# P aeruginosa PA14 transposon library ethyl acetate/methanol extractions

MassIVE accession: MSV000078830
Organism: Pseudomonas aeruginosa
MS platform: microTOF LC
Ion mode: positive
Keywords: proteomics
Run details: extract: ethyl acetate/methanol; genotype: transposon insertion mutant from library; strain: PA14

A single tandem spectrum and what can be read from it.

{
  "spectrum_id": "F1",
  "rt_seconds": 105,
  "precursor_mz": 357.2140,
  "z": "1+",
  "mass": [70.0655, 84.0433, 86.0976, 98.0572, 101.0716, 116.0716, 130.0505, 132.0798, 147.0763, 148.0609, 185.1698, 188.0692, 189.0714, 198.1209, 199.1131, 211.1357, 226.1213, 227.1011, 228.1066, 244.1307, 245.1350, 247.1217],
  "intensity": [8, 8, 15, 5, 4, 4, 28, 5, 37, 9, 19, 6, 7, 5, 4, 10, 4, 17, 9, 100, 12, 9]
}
Assigned ions: 227.1011 C10H15N2O4+, 148.0609 C5H10NO4+, 147.0763 C5H11N2O3+, 130.0505 C5H8NO3+, 86.0976 C5H12N+, 70.0655 C4H8N+. C16H29N4O5+; most likely C16H28N4O5 as [M+H]+. No structure assigned.
Possible structures for C16H28N4O5 [M+H]+ (probability): Ile-Pro-Gln, CCC(C)C(N)C(=O)N1CCCC1C(=O)NC(CCC(N)=O)C(=O)O (0.07); Leu-Pro-Gln, CC(C)CC(N)C(=O)N1CCCC1C(=O)NC(CCC(N)=O)C(=O)O (0.06); none of these (0.87)
